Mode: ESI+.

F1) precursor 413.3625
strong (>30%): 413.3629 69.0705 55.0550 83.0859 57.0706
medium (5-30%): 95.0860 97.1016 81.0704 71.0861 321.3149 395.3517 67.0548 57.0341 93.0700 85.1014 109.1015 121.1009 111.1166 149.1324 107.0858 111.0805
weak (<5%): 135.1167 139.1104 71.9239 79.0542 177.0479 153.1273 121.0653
The ion is C25H49O4+. It comes off at 7.8 min.
Peak assignments: m/z 55.0550 C4H7+; m/z 57.0341 C3H5O+; m/z 57.0706 C4H9+; m/z 67.0548 C5H7+; m/z 69.0705 C5H9+; m/z 71.0861 C5H11+; m/z 79.0542 C6H7+; m/z 81.0704 C6H9+; m/z 83.0859 C6H11+; m/z 85.1014 C6H13+; m/z 93.0700 C7H9+; m/z 95.0860 C7H11+; m/z 97.1016 C7H13+; m/z 107.0858 C8H11+; m/z 109.1015 C8H13+; m/z 111.0805 C7H11O+; m/z 111.1166 C8H15+; m/z 121.0653 C8H9O+; m/z 121.1009 C9H13+; m/z 135.1167 C10H15+; m/z 149.1324 C11H17+; m/z 153.1273 C10H17O+; m/z 321.3149 C22H41O+ (loss of C3H8O3); m/z 395.3517 C25H47O3+ (loss of H2O); m/z 413.3629 precursor

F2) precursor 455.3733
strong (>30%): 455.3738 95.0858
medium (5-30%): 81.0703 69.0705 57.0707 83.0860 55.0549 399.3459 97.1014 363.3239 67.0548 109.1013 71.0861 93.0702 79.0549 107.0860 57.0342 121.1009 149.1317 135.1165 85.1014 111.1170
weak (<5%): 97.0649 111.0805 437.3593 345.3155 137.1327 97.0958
Best formula C27H50O5 as [M+H]+; not identified further. It comes off at 8.1 min.
Peak assignments: m/z 55.0549 C4H7+; m/z 57.0342 C3H5O+; m/z 57.0707 C4H9+; m/z 67.0548 C5H7+; m/z 69.0705 C5H9+; m/z 71.0861 C5H11+; m/z 79.0549 C6H7+; m/z 81.0703 C6H9+; m/z 83.0860 C6H11+; m/z 85.1014 C6H13+; m/z 93.0702 C7H9+; m/z 95.0858 C7H11+; m/z 97.0649 C6H9O+; m/z 97.1014 C7H13+; m/z 107.0860 C8H11+; m/z 109.1013 C8H13+; m/z 111.0805 C7H11O+; m/z 111.1170 C8H15+; m/z 121.1009 C9H13+; m/z 135.1165 C10H15+; m/z 137.1327 C10H17+; m/z 345.3155 C24H41O+; m/z 399.3459 C24H47O4+ (loss of C3H4O); m/z 455.3738 precursor

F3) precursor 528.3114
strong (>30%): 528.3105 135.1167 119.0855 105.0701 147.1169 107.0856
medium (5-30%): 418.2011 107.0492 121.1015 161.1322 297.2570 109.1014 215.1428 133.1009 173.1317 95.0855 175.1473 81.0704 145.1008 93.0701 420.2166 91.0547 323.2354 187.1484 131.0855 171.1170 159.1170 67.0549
C34H42NO4+; most likely C34H41NO4 as [M+H]+. No structure assigned. It comes off at 8.3 min.
Peak assignments: m/z 67.0549 C5H7+; m/z 81.0704 C6H9+; m/z 91.0547 C7H7+; m/z 93.0701 C7H9+; m/z 95.0855 C7H11+; m/z 105.0701 C8H9+; m/z 107.0492 C7H7O+; m/z 107.0856 C8H11+; m/z 109.1014 C8H13+; m/z 119.0855 C9H11+; m/z 121.1015 C9H13+; m/z 131.0855 C10H11+; m/z 133.1009 C10H13+; m/z 135.1167 C10H15+; m/z 145.1008 C11H13+; m/z 147.1169 C11H15+; m/z 159.1170 C12H15+; m/z 161.1322 C12H17+; m/z 171.1170 C13H15+; m/z 187.1484 C14H19+; m/z 215.1428 C15H19O+; m/z 297.2570 C22H33+; m/z 418.2011 C26H28NO4+; m/z 420.2166 C26H30NO4+; m/z 528.3105 precursor
Structure candidates for C34H41NO4 [M+H]+, most likely first: Phomapyrrolidone B, CC1=CC2(C)C(=C(C)C3C4CC(C)CC(C)C4C4Oc5ccc(cc5)CC5C(O)=NC(=O)C5C(=O)C2C43)C1C 11%; something else 89%

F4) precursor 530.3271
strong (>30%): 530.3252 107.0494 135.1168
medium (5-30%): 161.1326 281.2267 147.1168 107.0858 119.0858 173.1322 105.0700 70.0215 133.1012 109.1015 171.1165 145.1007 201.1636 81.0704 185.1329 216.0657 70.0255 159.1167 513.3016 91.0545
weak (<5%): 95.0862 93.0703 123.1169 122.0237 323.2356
The ion is C34H44NO4+. It comes off at 8.6 min.
Peak assignments: m/z 81.0704 C6H9+; m/z 91.0545 C7H7+; m/z 93.0703 C7H9+; m/z 95.0862 C7H11+; m/z 105.0700 C8H9+; m/z 107.0494 C7H7O+; m/z 107.0858 C8H11+; m/z 109.1015 C8H13+; m/z 119.0858 C9H11+; m/z 122.0237 C6H4NO2+; m/z 123.1169 C9H15+; m/z 133.1012 C10H13+; m/z 135.1168 C10H15+; m/z 145.1007 C11H13+; m/z 147.1168 C11H15+; m/z 159.1167 C12H15+; m/z 161.1326 C12H17+; m/z 171.1165 C13H15+; m/z 173.1322 C13H17+; m/z 185.1329 C14H17+; m/z 201.1636 C15H21+; m/z 216.0657 C12H10NO3+; m/z 281.2267 C21H29+; m/z 323.2356 C23H31O+; m/z 513.3016 C34H41O4+ (loss of NH3); m/z 530.3252 precursor

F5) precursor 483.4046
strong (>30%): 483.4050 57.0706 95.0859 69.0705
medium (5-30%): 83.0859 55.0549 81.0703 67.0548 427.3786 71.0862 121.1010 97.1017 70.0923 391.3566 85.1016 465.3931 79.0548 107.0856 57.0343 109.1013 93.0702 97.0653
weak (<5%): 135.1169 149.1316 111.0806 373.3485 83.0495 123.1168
Ion C29H55O5+; neutral C29H54O5, RDBE 3; structure open. It comes off at 8.7 min.
Peak assignments: m/z 55.0549 C4H7+; m/z 57.0343 C3H5O+; m/z 57.0706 C4H9+; m/z 67.0548 C5H7+; m/z 69.0705 C5H9+; m/z 71.0862 C5H11+; m/z 79.0548 C6H7+; m/z 81.0703 C6H9+; m/z 83.0495 C5H7O+; m/z 83.0859 C6H11+; m/z 85.1016 C6H13+; m/z 93.0702 C7H9+; m/z 95.0859 C7H11+; m/z 97.0653 C6H9O+; m/z 97.1017 C7H13+; m/z 107.0856 C8H11+; m/z 109.1013 C8H13+; m/z 111.0806 C7H11O+; m/z 121.1010 C9H13+; m/z 123.1168 C9H15+; m/z 135.1169 C10H15+; m/z 373.3485 C26H45O+; m/z 391.3566 C26H47O2+ (loss of C3H8O3); m/z 427.3786 C26H51O4+ (loss of C3H4O); m/z 465.3931 C29H53O4+ (loss of H2O); m/z 483.4050 precursor

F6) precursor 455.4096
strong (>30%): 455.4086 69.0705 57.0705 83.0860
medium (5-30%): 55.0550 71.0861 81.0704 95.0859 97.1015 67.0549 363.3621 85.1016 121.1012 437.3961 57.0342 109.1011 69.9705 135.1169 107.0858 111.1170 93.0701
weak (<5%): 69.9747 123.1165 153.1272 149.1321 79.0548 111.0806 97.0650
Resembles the [M+H]+ spectrum of MG 24:1 (m/z 441.3938); the precursor differs by +CH2. So [M+H]+ of C28H54O4. Most simply one more CH2 (methylated form or homolog), position undetermined. The scaffold is a hypothesis. It comes off at 8.8 min.
Peak assignments: m/z 55.0550 C4H7+; m/z 57.0342 C3H5O+; m/z 57.0705 C4H9+; m/z 67.0549 C5H7+; m/z 69.0705 C5H9+; m/z 71.0861 C5H11+; m/z 79.0548 C6H7+; m/z 81.0704 C6H9+; m/z 83.0860 C6H11+; m/z 85.1016 C6H13+; m/z 93.0701 C7H9+; m/z 95.0859 C7H11+; m/z 97.0650 C6H9O+; m/z 97.1015 C7H13+; m/z 107.0858 C8H11+; m/z 109.1011 C8H13+; m/z 111.0806 C7H11O+; m/z 111.1170 C8H15+; m/z 121.1012 C9H13+; m/z 123.1165 C9H15+; m/z 135.1169 C10H15+; m/z 149.1321 C11H17+; m/z 153.1272 C10H17O+; m/z 455.4086 precursor

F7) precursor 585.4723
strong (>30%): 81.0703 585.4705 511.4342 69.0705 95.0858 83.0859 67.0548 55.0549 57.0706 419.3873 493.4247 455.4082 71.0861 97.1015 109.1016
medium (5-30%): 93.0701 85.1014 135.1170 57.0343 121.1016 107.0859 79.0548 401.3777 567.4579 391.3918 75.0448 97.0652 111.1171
Tentative composition C34H65O7+. It comes off at 9.0 min.
Peak assignments: m/z 55.0549 C4H7+; m/z 57.0343 C3H5O+; m/z 57.0706 C4H9+; m/z 67.0548 C5H7+; m/z 69.0705 C5H9+; m/z 71.0861 C5H11+; m/z 75.0448 C3H7O2+; m/z 79.0548 C6H7+; m/z 81.0703 C6H9+; m/z 83.0859 C6H11+; m/z 85.1014 C6H13+; m/z 93.0701 C7H9+; m/z 95.0858 C7H11+; m/z 97.0652 C6H9O+; m/z 97.1015 C7H13+; m/z 107.0859 C8H11+; m/z 109.1016 C8H13+; m/z 111.1171 C8H15+; m/z 121.1016 C9H13+; m/z 135.1170 C10H15+; m/z 419.3873 C28H51O2+; m/z 455.4082 C28H55O4+; m/z 493.4247 C31H57O4+ (loss of C3H8O3); m/z 511.4342 C31H59O5+ (loss of C3H6O2); m/z 585.4705 precursor

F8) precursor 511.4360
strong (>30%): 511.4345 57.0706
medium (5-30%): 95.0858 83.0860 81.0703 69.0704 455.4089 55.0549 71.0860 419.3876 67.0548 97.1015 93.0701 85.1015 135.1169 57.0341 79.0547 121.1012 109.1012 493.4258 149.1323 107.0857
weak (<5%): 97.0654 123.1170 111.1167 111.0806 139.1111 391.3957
Tentative composition C31H59O5+. It comes off at 9.3 min.
Peak assignments: m/z 55.0549 C4H7+; m/z 57.0341 C3H5O+; m/z 57.0706 C4H9+; m/z 67.0548 C5H7+; m/z 69.0704 C5H9+; m/z 71.0860 C5H11+; m/z 79.0547 C6H7+; m/z 81.0703 C6H9+; m/z 83.0860 C6H11+; m/z 85.1015 C6H13+; m/z 93.0701 C7H9+; m/z 95.0858 C7H11+; m/z 97.0654 C6H9O+; m/z 97.1015 C7H13+; m/z 107.0857 C8H11+; m/z 109.1012 C8H13+; m/z 111.0806 C7H11O+; m/z 111.1167 C8H15+; m/z 121.1012 C9H13+; m/z 123.1170 C9H15+; m/z 135.1169 C10H15+; m/z 139.1111 C9H15O+; m/z 149.1323 C11H17+; m/z 391.3957 C27H51O+; m/z 419.3876 C28H51O2+ (loss of C3H8O3); m/z 455.4089 C28H55O4+ (loss of C3H4O); m/z 493.4258 C31H57O4+ (loss of H2O); m/z 511.4345 precursor

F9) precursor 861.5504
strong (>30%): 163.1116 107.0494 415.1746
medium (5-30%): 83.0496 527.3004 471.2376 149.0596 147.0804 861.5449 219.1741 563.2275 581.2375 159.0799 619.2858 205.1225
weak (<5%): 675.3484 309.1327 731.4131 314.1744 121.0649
Unassigned. It comes off at 9.5 min.

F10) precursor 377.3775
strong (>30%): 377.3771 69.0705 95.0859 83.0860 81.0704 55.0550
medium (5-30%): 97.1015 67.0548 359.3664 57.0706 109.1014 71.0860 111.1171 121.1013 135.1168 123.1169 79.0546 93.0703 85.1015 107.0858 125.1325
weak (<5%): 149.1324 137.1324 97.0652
Tentative composition C26H49O+. Another ion of the same compound would help confirm this. It comes off at 9.5 min.
Peak assignments: m/z 55.0550 C4H7+; m/z 57.0706 C4H9+; m/z 67.0548 C5H7+; m/z 69.0705 C5H9+; m/z 71.0860 C5H11+; m/z 79.0546 C6H7+; m/z 81.0704 C6H9+; m/z 83.0860 C6H11+; m/z 85.1015 C6H13+; m/z 93.0703 C7H9+; m/z 95.0859 C7H11+; m/z 97.0652 C6H9O+; m/z 97.1015 C7H13+; m/z 107.0858 C8H11+; m/z 109.1014 C8H13+; m/z 111.1171 C8H15+; m/z 121.1013 C9H13+; m/z 123.1169 C9H15+; m/z 125.1325 C9H17+; m/z 135.1168 C10H15+; m/z 137.1324 C10H17+; m/z 149.1324 C11H17+; m/z 359.3664 C26H47+ (loss of H2O); m/z 377.3771 precursor

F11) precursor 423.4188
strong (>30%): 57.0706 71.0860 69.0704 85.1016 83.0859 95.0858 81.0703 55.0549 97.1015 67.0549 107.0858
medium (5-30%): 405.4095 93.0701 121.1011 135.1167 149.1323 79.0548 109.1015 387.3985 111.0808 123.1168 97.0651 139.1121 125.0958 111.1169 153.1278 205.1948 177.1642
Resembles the [M+H]+ spectrum of FA 22:1 (m/z 339.3258); the precursor differs by +C6H12. Ion C28H55O2+, neutral C28H54O2. Likely change: C6H12 more (longer chain). The link is tentative. It comes off at 10.0 min.
Peak assignments: m/z 55.0549 C4H7+; m/z 57.0706 C4H9+; m/z 67.0549 C5H7+; m/z 69.0704 C5H9+; m/z 71.0860 C5H11+; m/z 79.0548 C6H7+; m/z 81.0703 C6H9+; m/z 83.0859 C6H11+; m/z 85.1016 C6H13+; m/z 93.0701 C7H9+; m/z 95.0858 C7H11+; m/z 97.0651 C6H9O+; m/z 97.1015 C7H13+; m/z 107.0858 C8H11+; m/z 109.1015 C8H13+; m/z 111.0808 C7H11O+; m/z 111.1169 C8H15+; m/z 121.1011 C9H13+; m/z 123.1168 C9H15+; m/z 125.0958 C8H13O+; m/z 135.1167 C10H15+; m/z 139.1121 C9H15O+; m/z 149.1323 C11H17+; m/z 177.1642 C13H21+; m/z 205.1948 C15H25+; m/z 387.3985 C28H51+ (loss of 2 H2O); m/z 405.4095 C28H53O+ (loss of H2O)

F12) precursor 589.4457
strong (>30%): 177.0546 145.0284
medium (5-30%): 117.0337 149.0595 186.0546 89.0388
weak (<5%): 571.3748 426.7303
C36H61O6+; most likely C36H60O6 as [M+H]+. No structure assigned. It comes off at 10.0 min.
Peak assignments: m/z 89.0388 C7H5+; m/z 117.0337 C8H5O+; m/z 145.0284 C9H5O2+; m/z 149.0595 C9H9O2+; m/z 177.0546 C10H9O3+
Structure candidates for C36H60O6 [M+H]+, most likely first: CCOC(=O)CCCCCCCCCCCCCCCCCCCCCCCOC(=O)C=Cc1ccc(O)c(OC)c1 24%; COc1cc(C=CC(=O)OCCCCCCCCCCCCCCCCCCCCCCCCCC(=O)O)ccc1O (in silico) 9%; COC(=O)CCCCCCCCCCCCCCCCCCCCCCCCOC(=O)C=Cc1ccc(O)c(OC)c1 (in silico) 5%; something else 62%

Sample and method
Instrument: Q Exactive Plus
Preparation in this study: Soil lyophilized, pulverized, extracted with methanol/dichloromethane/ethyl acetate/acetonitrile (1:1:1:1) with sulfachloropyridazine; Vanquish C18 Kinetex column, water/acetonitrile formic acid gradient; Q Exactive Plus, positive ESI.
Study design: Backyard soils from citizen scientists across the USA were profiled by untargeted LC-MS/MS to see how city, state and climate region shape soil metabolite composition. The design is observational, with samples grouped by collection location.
This injection: extract: methanol/dichloromethane/ethyl acetate/acetonitrile 1:1:1:1; state: AL; setting: city: Vestavia Hills; material: backyard soil; method: C18 reverse phase, positive mode, Q Exactive Plus
Dataset: Universtiy of Oklahoma USA soils 2019
Keywords: soil, citizen science
Accession: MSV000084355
